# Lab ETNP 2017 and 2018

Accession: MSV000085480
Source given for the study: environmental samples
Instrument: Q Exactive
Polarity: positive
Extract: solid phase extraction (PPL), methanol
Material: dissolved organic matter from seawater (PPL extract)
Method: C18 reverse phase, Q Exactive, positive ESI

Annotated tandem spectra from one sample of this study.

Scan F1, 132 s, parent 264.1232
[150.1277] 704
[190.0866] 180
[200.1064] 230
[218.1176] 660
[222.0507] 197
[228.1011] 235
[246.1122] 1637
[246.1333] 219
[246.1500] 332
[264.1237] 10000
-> Composition C14H18NO4+; not identified further.
Assigned peaks: 264.1237: C14H18NO4+ (precursor); 246.1122: C14H16NO3+ (loss of H2O); 228.1011: C14H14NO2+ (loss of 2 H2O); 218.1176: C13H16NO2+ (loss of CH2O2); 200.1064: C13H14NO+ (loss of CH2O2 + H2O); 190.0866: C11H12NO2+ (loss of C3H6O2); 150.1277: C10H16N+ (loss of C4H2O4)

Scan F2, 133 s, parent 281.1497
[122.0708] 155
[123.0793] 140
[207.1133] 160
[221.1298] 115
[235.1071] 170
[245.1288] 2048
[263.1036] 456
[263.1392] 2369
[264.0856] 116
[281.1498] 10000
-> Composition C14H21N2O4+; not identified further.
Assigned peaks: 281.1498: C14H21N2O4+ (precursor); 263.1392: C14H19N2O3+ (loss of H2O); 245.1288: C14H17N2O2+ (loss of 2 H2O); 235.1071: C12H15N2O3+ (loss of C2H6O); 207.1133: C11H15N2O2+ (loss of C3H6O2)
Candidates for C14H20N2O4 [M+H]+, with the chance of each: NCCCC(NC(Cc1ccccc1)C(=O)O)C(=O)O 0.16; 2,5-bis(propylamino)terephthalic acid, CCCNc1cc(C(=O)O)c(NCCC)cc1C(=O)O 0.09; none of these 0.75

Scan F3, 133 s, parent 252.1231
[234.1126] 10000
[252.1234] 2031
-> Likely formula C13H17NO4 ([M+H]+, ion C13H18NO4+).
Assigned peaks: 252.1234: C13H18NO4+ (precursor); 234.1126: C13H16NO3+ (loss of H2O)

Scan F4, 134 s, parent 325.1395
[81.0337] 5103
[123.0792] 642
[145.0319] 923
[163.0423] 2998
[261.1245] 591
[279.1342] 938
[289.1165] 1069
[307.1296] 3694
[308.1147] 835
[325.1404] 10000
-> Composition C15H21N2O6+; not identified further.
Assigned peaks: 325.1404: C15H21N2O6+ (precursor); 307.1296: C15H19N2O5+ (loss of H2O); 279.1342: C14H19N2O4+ (loss of CH2O2); 261.1245: C14H17N2O3+ (loss of CH2O2 + H2O); 81.0337: C5H5O+

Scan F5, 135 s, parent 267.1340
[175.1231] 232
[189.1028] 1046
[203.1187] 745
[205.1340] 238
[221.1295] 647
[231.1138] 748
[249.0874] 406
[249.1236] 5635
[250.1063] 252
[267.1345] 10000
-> Composition C13H19N2O4+; not identified further.
Assigned peaks: 267.1345: C13H19N2O4+ (precursor); 249.1236: C13H17N2O3+ (loss of H2O); 231.1138: C13H15N2O2+ (loss of 2 H2O); 221.1295: C12H17N2O2+ (loss of CH2O2); 205.1340: C12H17N2O+ (loss of CH2O3); 203.1187: C12H15N2O+ (loss of CH2O2 + H2O); 189.1028: C11H13N2O+ (loss of C2H6O3); 175.1231: C11H15N2+ (loss of C2H4O4)

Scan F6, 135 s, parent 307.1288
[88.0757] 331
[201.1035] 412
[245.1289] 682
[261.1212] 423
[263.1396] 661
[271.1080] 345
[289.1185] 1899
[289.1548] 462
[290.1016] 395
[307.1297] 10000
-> Composition C15H19N2O5+; not identified further.
Assigned peaks: 307.1297: C15H19N2O5+ (precursor); 290.1016: C15H16NO5+ (loss of NH3); 289.1185: C15H17N2O4+ (loss of H2O); 271.1080: C15H15N2O3+ (loss of 2 H2O); 263.1396: C14H19N2O3+ (loss of CO2); 245.1289: C14H17N2O2+ (loss of CH2O3); 88.0757: C4H10NO+

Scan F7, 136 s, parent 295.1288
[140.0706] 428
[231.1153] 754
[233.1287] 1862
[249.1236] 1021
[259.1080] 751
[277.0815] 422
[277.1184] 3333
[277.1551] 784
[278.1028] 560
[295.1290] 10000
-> Composition C14H19N2O5+; not identified further.
Assigned peaks: 295.1290: C14H19N2O5+ (precursor); 278.1028: C14H16NO5+ (loss of NH3); 277.1184: C14H17N2O4+ (loss of H2O); 259.1080: C14H15N2O3+ (loss of 2 H2O); 249.1236: C13H17N2O3+ (loss of CH2O2); 233.1287: C13H17N2O2+ (loss of CH2O3); 140.0706: C7H10NO2+ (loss of C7H9NO3)

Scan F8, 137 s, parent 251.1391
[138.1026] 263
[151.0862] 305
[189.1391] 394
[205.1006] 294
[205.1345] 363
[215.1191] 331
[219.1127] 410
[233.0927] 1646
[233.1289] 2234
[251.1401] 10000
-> Composition C13H19N2O3+; not identified further.
Assigned peaks: 251.1401: C13H19N2O3+ (precursor); 233.1289: C13H17N2O2+ (loss of H2O); 219.1127: C12H15N2O2+ (loss of CH4O); 205.1345: C12H17N2O+ (loss of CH2O2); 189.1391: C12H17N2+ (loss of CH2O3); 151.0862: C8H11N2O+ (loss of C5H8O2)

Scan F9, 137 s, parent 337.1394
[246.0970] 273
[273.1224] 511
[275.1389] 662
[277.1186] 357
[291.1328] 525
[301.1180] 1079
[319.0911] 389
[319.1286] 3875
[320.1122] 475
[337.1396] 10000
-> Likely formula C16H20N2O6 ([M+H]+, ion C16H21N2O6+).
Assigned peaks: 337.1396: C16H21N2O6+ (precursor); 320.1122: C16H18NO6+ (loss of NH3); 319.1286: C16H19N2O5+ (loss of H2O); 301.1180: C16H17N2O4+ (loss of 2 H2O); 277.1186: C14H17N2O4+ (loss of C2H4O2); 275.1389: C15H19N2O3+ (loss of CH2O3); 246.0970: C10H16NO6+ (loss of C6H5N)

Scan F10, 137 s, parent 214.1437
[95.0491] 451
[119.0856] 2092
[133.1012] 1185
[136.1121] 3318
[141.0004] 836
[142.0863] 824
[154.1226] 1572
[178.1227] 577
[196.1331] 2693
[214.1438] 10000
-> Composition C11H20NO3+; not identified further.
Assigned peaks: 214.1438: C11H20NO3+ (precursor); 196.1331: C11H18NO2+ (loss of H2O); 178.1227: C11H16NO+ (loss of 2 H2O); 154.1226: C9H16NO+ (loss of C2H4O2); 142.0863: C7H12NO2+ (loss of C4H8O); 136.1121: C9H14N+ (loss of C2H6O3); 119.0856: C9H11+ (loss of C2H9NO3); 95.0491: C6H7O+ (loss of C5H13NO2)

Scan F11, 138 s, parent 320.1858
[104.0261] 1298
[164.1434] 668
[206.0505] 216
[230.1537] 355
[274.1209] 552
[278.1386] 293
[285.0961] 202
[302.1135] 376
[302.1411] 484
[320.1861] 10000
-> Best ion formula, uncertain: C18H26NO4+.
Assigned peaks: 320.1861: C18H26NO4+ (precursor); 278.1386: C15H20NO4+ (loss of C3H6); 274.1209: C16H18O4+•; 230.1537: C15H20NO+ (loss of C3H6O3); 164.1434: C11H18N+ (loss of C7H8O4); 104.0261: C7H4O+•

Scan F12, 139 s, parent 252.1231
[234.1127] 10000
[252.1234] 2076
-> Likely formula C13H17NO4 ([M+H]+, ion C13H18NO4+).
Assigned peaks: 252.1234: C13H18NO4+ (precursor); 234.1127: C13H16NO3+ (loss of H2O)
